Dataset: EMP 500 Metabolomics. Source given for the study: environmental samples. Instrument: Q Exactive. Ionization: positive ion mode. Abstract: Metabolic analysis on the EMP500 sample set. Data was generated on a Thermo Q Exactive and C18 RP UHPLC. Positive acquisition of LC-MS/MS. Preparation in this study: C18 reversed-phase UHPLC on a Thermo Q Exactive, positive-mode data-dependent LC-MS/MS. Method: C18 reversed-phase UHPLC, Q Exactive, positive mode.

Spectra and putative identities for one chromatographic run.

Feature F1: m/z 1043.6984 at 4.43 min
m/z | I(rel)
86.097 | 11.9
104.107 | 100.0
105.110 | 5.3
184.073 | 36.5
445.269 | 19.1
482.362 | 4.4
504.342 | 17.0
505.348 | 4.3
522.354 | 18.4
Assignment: Composition C52H105N2O14P2+; not identified further. Likely class: Glycerophospholipids. Estimated probability 0.99.
Peaks:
504.342 = C26H51NO6P+
184.073 = C5H15NO4P+
104.107 = C5H14NO+
86.097 = C5H12N+

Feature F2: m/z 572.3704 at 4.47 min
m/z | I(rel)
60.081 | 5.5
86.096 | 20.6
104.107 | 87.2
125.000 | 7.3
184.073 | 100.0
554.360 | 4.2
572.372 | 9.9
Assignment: lysophosphatidylcholine; LPC 22:4; C30H54NO7P; [M+H]+. Double-bond position and branching are not determined.
Peaks:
572.372 = C30H55NO7P+ precursor
554.360 = C30H53NO6P+ (H2O lost)
184.073 = C5H15NO4P+
125.000 = C2H6O4P+
104.107 = C5H14NO+
86.096 = C5H12N+
60.081 = C3H10N+

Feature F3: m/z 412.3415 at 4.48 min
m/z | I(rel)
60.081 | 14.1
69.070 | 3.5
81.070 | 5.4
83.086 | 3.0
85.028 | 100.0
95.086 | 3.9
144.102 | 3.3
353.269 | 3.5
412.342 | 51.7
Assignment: Fragments are those of a acylcarnitine. Mass fits CAR 17:1, C24H45NO4, as [M+H]+.
Peaks:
412.342 = C24H46NO4+ precursor
85.028 = C4H5O2+
81.070 = C6H9+
60.081 = C3H10N+

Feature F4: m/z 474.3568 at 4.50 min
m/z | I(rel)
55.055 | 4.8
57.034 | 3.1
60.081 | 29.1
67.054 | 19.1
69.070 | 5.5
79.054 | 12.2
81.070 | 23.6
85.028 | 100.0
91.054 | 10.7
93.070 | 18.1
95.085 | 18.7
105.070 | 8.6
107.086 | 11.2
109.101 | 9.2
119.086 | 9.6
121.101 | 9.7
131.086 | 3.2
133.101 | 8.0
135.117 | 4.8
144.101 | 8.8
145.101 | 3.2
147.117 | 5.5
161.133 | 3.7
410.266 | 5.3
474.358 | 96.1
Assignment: Composition C29H48NO4+; not identified further. Likely class: Fatty Acyls. Estimated probability 1.00.
Peaks:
474.358 = C29H48NO4+ precursor
147.117 = C11H15+
144.101 = C7H14NO2+
135.117 = C10H15+
133.101 = C10H13+
121.101 = C9H13+
119.086 = C9H11+
109.101 = C8H13+
107.086 = C8H11+
105.070 = C8H9+
95.085 = C7H11+
93.070 = C7H9+
91.054 = C7H7+
85.028 = C4H5O2+
81.070 = C6H9+
79.054 = C6H7+
69.070 = C5H9+
67.054 = C5H7+
60.081 = C3H10N+
55.055 = C4H7+

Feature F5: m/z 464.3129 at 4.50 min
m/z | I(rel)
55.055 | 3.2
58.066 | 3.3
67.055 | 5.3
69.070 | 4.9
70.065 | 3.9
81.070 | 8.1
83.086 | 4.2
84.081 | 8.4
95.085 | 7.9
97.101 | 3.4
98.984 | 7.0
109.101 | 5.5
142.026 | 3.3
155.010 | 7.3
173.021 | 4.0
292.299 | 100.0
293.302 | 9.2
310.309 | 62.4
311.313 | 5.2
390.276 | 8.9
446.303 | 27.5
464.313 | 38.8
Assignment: Likely formula C23H46NO6P ([M+H]+, ion C23H47NO6P+). Likely class: Glycerophospholipids. Estimated probability 0.98.
Peaks:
464.313 = C23H47NO6P+ precursor
446.303 = C23H45NO5P+ (H2O lost)
390.276 = C20H41NO4P+ (C3H6O2 lost)
310.309 = C20H40NO+ (C3H7O5P lost)
292.299 = C20H38N+ (C3H9O6P lost)
173.021 = C3H10O6P+
155.010 = C3H8O5P+
109.101 = C8H13+
98.984 = H4O4P+
95.085 = C7H11+
84.081 = C5H10N+
83.086 = C6H11+
81.070 = C6H9+
69.070 = C5H9+
67.055 = C5H7+
Possible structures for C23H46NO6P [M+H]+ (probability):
CCCCCC=CCC=CCCCCCCCCNCCOP(=O)(O)OCC(O)CO (in silico): 0.13
not listed: 0.87

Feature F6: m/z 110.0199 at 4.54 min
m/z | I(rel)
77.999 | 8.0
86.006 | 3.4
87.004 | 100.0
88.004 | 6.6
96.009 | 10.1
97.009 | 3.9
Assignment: Not annotated.

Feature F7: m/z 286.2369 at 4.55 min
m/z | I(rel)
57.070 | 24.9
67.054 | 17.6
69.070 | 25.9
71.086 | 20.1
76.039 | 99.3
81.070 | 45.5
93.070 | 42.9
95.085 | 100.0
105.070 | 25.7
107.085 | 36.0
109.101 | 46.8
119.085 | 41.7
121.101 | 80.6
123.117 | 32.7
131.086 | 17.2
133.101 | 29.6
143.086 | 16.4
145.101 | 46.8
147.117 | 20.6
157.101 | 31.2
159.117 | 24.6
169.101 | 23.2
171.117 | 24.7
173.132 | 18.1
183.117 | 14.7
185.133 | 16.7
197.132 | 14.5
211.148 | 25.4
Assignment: [M+H]+ of C16H31NO3: Gly-C14:0, CCCCCCCCCCCCCC(=O)NCC(=O)O, or an isomer much like it. Likely class: Carboxylic acids and derivatives. Estimated probability 0.94.
Peaks:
173.132 = C13H17+ (C3H15NO3 lost)
157.101 = C12H13+ (C4H19NO3 lost)
147.117 = C11H15+ (C5H17NO3 lost)
145.101 = C11H13+ (C5H19NO3 lost)
143.086 = C11H11+ (C5H21NO3 lost)
133.101 = C10H13+ (C6H19NO3 lost)
131.086 = C10H11+ (C6H21NO3 lost)
123.117 = C9H15+ (C7H17NO3 lost)
121.101 = C9H13+ (C7H19NO3 lost)
119.085 = C9H11+ (C7H21NO3 lost)
109.101 = C8H13+ (C8H19NO3 lost)
107.085 = C8H11+ (C8H21NO3 lost)
105.070 = C8H9+ (C8H23NO3 lost)
95.085 = C7H11+ (C9H21NO3 lost)
93.070 = C7H9+ (C9H23NO3 lost)
81.070 = C6H9+
76.039 = C2H6NO2+
71.086 = C5H11+
69.070 = C5H9+
67.054 = C5H7+
57.070 = C4H9+
Possible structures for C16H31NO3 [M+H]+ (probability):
Gly-C14:0, CCCCCCCCCCCCCC(=O)NCC(=O)O: 0.94
not listed: 0.06

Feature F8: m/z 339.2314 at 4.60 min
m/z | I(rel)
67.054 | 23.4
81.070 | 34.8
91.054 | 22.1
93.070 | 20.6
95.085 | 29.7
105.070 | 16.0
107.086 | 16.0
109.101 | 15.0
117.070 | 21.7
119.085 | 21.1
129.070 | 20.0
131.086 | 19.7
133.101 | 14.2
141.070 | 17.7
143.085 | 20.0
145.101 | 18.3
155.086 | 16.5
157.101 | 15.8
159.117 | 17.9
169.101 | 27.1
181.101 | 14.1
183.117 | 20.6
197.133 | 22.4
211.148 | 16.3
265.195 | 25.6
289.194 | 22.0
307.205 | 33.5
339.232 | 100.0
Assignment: Composition C23H31O2+; not identified further. Estimated probability 1.00.
Peaks:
339.232 = C23H31O2+ precursor
307.205 = C22H27O+ (CH4O lost)
289.194 = C22H25+ (CH6O2 lost)
265.195 = C20H25+ (C3H6O2 lost)
211.148 = C16H19+ (C7H12O2 lost)
197.133 = C15H17+ (C8H14O2 lost)
183.117 = C14H15+ (C9H16O2 lost)
181.101 = C14H13+ (C9H18O2 lost)
169.101 = C13H13+ (C10H18O2 lost)
159.117 = C12H15+ (C11H16O2 lost)
157.101 = C12H13+ (C11H18O2 lost)
155.086 = C12H11+ (C11H20O2 lost)
145.101 = C11H13+ (C12H18O2 lost)
143.085 = C11H11+ (C12H20O2 lost)
141.070 = C11H9+ (C12H22O2 lost)
133.101 = C10H13+
131.086 = C10H11+
129.070 = C10H9+
119.085 = C9H11+
117.070 = C9H9+
109.101 = C8H13+
107.086 = C8H11+
105.070 = C8H9+
95.085 = C7H11+
93.070 = C7H9+
91.054 = C7H7+
81.070 = C6H9+
67.054 = C5H7+

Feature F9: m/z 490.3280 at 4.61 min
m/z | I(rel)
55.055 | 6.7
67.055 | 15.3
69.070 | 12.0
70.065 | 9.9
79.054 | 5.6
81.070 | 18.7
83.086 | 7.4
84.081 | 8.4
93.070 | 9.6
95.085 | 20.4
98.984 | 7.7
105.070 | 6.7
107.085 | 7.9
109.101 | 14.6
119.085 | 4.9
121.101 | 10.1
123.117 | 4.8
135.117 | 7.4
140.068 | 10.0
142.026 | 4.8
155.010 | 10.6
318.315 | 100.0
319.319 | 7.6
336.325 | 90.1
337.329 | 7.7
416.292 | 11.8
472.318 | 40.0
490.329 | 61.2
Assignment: Likely formula C25H48NO6P ([M+H]+, ion C25H49NO6P+). Likely class: Glycerophospholipids. Estimated probability 0.91.
Peaks:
490.329 = C25H49NO6P+ precursor
472.318 = C25H47NO5P+ (H2O lost)
416.292 = C22H43NO4P+ (C3H6O2 lost)
336.325 = C22H42NO+ (C3H7O5P lost)
318.315 = C22H40N+ (C3H9O6P lost)
155.010 = C3H8O5P+
142.026 = C2H9NO4P+
135.117 = C10H15+
123.117 = C9H15+
121.101 = C9H13+
119.085 = C9H11+
109.101 = C8H13+
107.085 = C8H11+
105.070 = C8H9+
98.984 = H4O4P+
95.085 = C7H11+
93.070 = C7H9+
84.081 = C5H10N+
83.086 = C6H11+
81.070 = C6H9+
79.054 = C6H7+
70.065 = C4H8N+
69.070 = C5H9+
67.055 = C5H7+
55.055 = C4H7+
Possible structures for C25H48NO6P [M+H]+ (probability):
CCCCCC=CCC=CCC=CCCCCCCCNCCOP(=O)(O)OCC(O)CO (in silico): 0.06
not listed: 0.94

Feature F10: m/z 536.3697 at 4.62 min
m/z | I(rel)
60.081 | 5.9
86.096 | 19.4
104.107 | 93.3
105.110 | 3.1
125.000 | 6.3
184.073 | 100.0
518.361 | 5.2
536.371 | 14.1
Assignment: Lipid: LPC 19:1 (C27H54NO7P, [M+H]+).
Peaks:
536.371 = C27H55NO7P+ precursor
518.361 = C27H53NO6P+ (H2O lost)
184.073 = C5H15NO4P+
125.000 = C2H6O4P+
104.107 = C5H14NO+
86.096 = C5H12N+
60.081 = C3H10N+

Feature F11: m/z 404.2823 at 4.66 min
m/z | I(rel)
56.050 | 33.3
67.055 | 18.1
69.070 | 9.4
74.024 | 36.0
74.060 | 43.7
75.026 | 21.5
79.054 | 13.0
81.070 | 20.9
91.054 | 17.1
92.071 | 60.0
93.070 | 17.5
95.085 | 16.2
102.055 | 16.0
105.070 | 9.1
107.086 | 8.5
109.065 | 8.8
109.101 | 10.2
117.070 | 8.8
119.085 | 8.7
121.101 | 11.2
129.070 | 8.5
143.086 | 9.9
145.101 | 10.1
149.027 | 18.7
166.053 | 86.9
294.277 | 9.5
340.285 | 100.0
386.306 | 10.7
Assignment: Likely formula C21H41NO4S ([M+H]+, ion C21H42NO4S+). Likely class: Carboxylic acids and derivatives. Estimated probability 0.90.
Peaks:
340.285 = C20H38NO3+ (CH4OS lost)
166.053 = C5H12NO3S+
149.027 = C5H9O3S+
145.101 = C11H13+
143.086 = C11H11+
129.070 = C10H9+
121.101 = C9H13+
119.085 = C9H11+
117.070 = C9H9+
109.101 = C8H13+
109.065 = C7H9O+
107.086 = C8H11+
105.070 = C8H9+
102.055 = C4H8NO2+
95.085 = C7H11+
93.070 = C7H9+
92.071 = C3H10NO2+
91.054 = C7H7+
81.070 = C6H9+
79.054 = C6H7+
75.026 = C3H7S+
74.060 = C3H8NO+
74.024 = C2H4NO2+
69.070 = C5H9+
67.055 = C5H7+
56.050 = C3H6N+
Possible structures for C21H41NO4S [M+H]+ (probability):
2-(hexadecanoylamino)-4-methylsulfinylbutanoic acid, CCCCCCCCCCCCCCCC(=O)NC(CCS(C)=O)C(=O)O (in silico): 0.15
not listed: 0.85

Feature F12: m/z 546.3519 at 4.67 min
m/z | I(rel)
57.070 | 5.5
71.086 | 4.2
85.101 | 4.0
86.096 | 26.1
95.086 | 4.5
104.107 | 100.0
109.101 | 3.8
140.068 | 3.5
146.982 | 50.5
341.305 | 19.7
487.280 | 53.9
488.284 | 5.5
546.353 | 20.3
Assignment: C26H54NO7P, seen as [M+Na]+: LPC 18:0. Belongs to lysophosphatidylcholine.
Peaks:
546.353 = C26H54NNaO7P+ precursor
487.280 = C23H45NaO7P+ (C3H9N lost)
341.305 = C21H41O3+
146.982 = C2H5NaO4P+
109.101 = C8H13+
104.107 = C5H14NO+
95.086 = C7H11+
86.096 = C5H12N+
85.101 = C6H13+

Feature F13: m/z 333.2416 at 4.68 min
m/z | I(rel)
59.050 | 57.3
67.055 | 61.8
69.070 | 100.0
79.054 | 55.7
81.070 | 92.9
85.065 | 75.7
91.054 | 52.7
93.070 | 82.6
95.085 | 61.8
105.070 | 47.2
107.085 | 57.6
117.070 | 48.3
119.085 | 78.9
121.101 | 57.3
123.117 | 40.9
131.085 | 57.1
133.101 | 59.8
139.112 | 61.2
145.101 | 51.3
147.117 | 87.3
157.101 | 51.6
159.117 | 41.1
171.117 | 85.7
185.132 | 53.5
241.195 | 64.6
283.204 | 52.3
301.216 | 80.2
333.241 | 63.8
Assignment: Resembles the [M+H-H2O]+ spectrum of PGB1 (CCCCCC(O)C=CC1=C(CCCCCCC(=O)O)C(=O)CC1, m/z 319.2268); the precursor differs by +CH2. Ion formula C21H33O3+. The formula is firmer than the structure.
Peaks:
333.241 = C21H33O3+ precursor
301.216 = C20H29O2+ (CH4O lost)
283.204 = C20H27O+ (CH6O2 lost)
241.195 = C18H25+ (C3H8O3 lost)
185.132 = C14H17+ (C7H16O3 lost)
171.117 = C13H15+ (C8H18O3 lost)
159.117 = C12H15+ (C9H18O3 lost)
157.101 = C12H13+ (C9H20O3 lost)
147.117 = C11H15+ (C10H18O3 lost)
145.101 = C11H13+ (C10H20O3 lost)
133.101 = C10H13+
131.085 = C10H11+
121.101 = C9H13+
119.085 = C9H11+
117.070 = C9H9+
107.085 = C8H11+
105.070 = C8H9+
95.085 = C7H11+
93.070 = C7H9+
91.054 = C7H7+
85.065 = C5H9O+
81.070 = C6H9+
79.054 = C6H7+
69.070 = C5H9+
67.055 = C5H7+

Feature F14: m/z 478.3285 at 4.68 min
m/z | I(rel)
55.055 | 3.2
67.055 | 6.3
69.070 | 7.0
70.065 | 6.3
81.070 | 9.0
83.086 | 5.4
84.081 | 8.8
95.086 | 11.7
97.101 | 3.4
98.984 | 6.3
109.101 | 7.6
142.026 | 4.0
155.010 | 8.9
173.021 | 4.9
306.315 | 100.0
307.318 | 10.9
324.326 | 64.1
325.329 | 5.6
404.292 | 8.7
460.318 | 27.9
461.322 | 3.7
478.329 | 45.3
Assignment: [M+H]+ of LPE O-19:2, C24H48NO6P. Estimated probability 0.91.
Peaks:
478.329 = C24H49NO6P+ precursor
460.318 = C24H47NO5P+ (H2O lost)
404.292 = C21H43NO4P+ (C3H6O2 lost)
324.326 = C21H42NO+ (C3H7O5P lost)
306.315 = C21H40N+ (C3H9O6P lost)
173.021 = C3H10O6P+
155.010 = C3H8O5P+
109.101 = C8H13+
98.984 = H4O4P+
95.086 = C7H11+
84.081 = C5H10N+
83.086 = C6H11+
81.070 = C6H9+
70.065 = C4H8N+
69.070 = C5H9+
67.055 = C5H7+

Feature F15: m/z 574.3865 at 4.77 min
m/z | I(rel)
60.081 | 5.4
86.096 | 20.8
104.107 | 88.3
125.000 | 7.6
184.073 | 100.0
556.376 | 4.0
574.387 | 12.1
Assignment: Level 3: LPC 22:3 | C30H56NO7P | [M+H]+. The chain is known only by its carbons and double bonds.
Peaks:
574.387 = C30H57NO7P+ precursor
556.376 = C30H55NO6P+ (H2O lost)
184.073 = C5H15NO4P+
125.000 = C2H6O4P+
104.107 = C5H14NO+
86.096 = C5H12N+
60.081 = C3H10N+

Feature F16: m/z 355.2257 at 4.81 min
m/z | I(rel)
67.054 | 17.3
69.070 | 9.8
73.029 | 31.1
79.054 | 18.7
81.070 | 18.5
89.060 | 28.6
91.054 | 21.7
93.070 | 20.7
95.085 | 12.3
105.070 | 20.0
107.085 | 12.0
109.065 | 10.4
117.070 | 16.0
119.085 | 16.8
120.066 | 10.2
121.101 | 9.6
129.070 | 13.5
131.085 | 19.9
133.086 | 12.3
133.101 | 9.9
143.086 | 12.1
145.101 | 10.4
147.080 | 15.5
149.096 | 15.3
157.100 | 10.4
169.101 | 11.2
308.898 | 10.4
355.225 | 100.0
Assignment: Composition C23H31O3+; not identified further. Estimated probability 1.00.
Peaks:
355.225 = C23H31O3+ precursor
169.101 = C13H13+ (C10H18O3 lost)
157.100 = C12H13+ (C11H18O3 lost)
149.096 = C10H13O+
147.080 = C10H11O+
145.101 = C11H13+
143.086 = C11H11+
133.101 = C10H13+
131.085 = C10H11+
129.070 = C10H9+
121.101 = C9H13+
119.085 = C9H11+
117.070 = C9H9+
109.065 = C7H9O+
107.085 = C8H11+
105.070 = C8H9+
95.085 = C7H11+
93.070 = C7H9+
91.054 = C7H7+
81.070 = C6H9+
79.054 = C6H7+
73.029 = C3H5O2+
69.070 = C5H9+
67.054 = C5H7+

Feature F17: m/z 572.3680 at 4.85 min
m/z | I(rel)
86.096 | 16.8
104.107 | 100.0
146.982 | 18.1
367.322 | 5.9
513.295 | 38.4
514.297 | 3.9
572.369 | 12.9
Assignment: Likely formula C28H56NO7P ([M+Na]+, ion C28H56NNaO7P+). Likely class: Glycerophospholipids. Estimated probability 0.99.
Peaks:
572.369 = C28H56NNaO7P+ precursor
513.295 = C25H47NaO7P+ (C3H9N lost)
367.322 = C23H43O3+
146.982 = C2H5NaO4P+
104.107 = C5H14NO+
86.096 = C5H12N+

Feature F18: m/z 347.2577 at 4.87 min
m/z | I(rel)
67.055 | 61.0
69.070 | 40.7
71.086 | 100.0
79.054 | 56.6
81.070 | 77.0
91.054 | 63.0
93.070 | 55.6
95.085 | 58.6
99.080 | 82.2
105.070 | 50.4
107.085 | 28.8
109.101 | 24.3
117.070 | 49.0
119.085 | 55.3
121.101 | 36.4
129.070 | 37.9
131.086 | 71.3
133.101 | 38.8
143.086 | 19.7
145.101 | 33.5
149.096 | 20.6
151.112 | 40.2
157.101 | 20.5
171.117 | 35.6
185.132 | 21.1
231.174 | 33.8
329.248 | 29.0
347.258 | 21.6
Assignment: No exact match. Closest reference: 7-ethenyl-1,4a,7-trimethyl-6-oxo-2,3,4,8,8a,9,10,10a-octahydrophenanthrene-1-carboxylic acid, C=CC1(C)CC2CCC3C(C)(C(=O)O)CCCC3(C)C2=CC1=O ([M+H]+ 317.2111), shifted by +30.0470 (+C2H6). That gives C22H34O3 ([M+H]+). The formula is firmer than the structure.
Peaks:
347.258 = C22H35O3+ precursor
185.132 = C14H17+ (C8H18O3 lost)
171.117 = C13H15+ (C9H20O3 lost)
157.101 = C12H13+ (C10H22O3 lost)
151.112 = C10H15O+ (C12H20O2 lost)
149.096 = C10H13O+ (C12H22O2 lost)
145.101 = C11H13+
143.086 = C11H11+
133.101 = C10H13+
131.086 = C10H11+
129.070 = C10H9+
121.101 = C9H13+
119.085 = C9H11+
117.070 = C9H9+
109.101 = C8H13+
107.085 = C8H11+
105.070 = C8H9+
99.080 = C6H11O+
95.085 = C7H11+
93.070 = C7H9+
91.054 = C7H7+
81.070 = C6H9+
79.054 = C6H7+
69.070 = C5H9+
67.055 = C5H7+

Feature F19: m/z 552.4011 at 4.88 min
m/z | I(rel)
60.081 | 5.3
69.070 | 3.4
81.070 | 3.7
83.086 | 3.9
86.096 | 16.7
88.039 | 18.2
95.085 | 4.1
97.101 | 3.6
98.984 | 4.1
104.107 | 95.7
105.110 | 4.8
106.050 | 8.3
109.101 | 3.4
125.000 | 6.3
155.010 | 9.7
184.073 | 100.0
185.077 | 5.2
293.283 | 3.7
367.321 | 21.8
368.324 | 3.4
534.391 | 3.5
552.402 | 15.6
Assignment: LPC 20:0, C28H58NO7P, [M+H]+; lysophosphatidylcholine by its class-specific fragments.
Peaks:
552.402 = C28H59NO7P+ precursor
367.321 = C23H43O3+ (C5H16NO4P lost)
184.073 = C5H15NO4P+
155.010 = C3H8O5P+
125.000 = C2H6O4P+
106.050 = C3H8NO3+
104.107 = C5H14NO+
98.984 = H4O4P+
95.085 = C7H11+
88.039 = C3H6NO2+
86.096 = C5H12N+
60.081 = C3H10N+

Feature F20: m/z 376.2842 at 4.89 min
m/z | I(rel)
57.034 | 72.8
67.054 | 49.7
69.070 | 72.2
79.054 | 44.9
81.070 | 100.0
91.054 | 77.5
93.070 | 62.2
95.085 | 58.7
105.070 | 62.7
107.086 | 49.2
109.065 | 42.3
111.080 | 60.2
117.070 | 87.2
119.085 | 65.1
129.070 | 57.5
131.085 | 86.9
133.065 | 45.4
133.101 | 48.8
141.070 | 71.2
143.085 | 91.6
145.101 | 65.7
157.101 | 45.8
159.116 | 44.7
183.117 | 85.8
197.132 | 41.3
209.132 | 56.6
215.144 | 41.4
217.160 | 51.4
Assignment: Composition C23H38NO3+; not identified further. Estimated probability 0.98.
Peaks:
217.160 = C15H21O+ (C8H17NO2 lost)
215.144 = C15H19O+ (C8H19NO2 lost)
197.132 = C15H17+ (C8H21NO3 lost)
183.117 = C14H15+ (C9H23NO3 lost)
159.116 = C12H15+
157.101 = C12H13+
145.101 = C11H13+
143.085 = C11H11+
141.070 = C11H9+
133.101 = C10H13+
133.065 = C9H9O+
131.085 = C10H11+
129.070 = C10H9+
119.085 = C9H11+
117.070 = C9H9+
111.080 = C7H11O+
109.065 = C7H9O+
107.086 = C8H11+
105.070 = C8H9+
95.085 = C7H11+
93.070 = C7H9+
91.054 = C7H7+
81.070 = C6H9+
79.054 = C6H7+
69.070 = C5H9+
67.054 = C5H7+
57.034 = C3H5O+
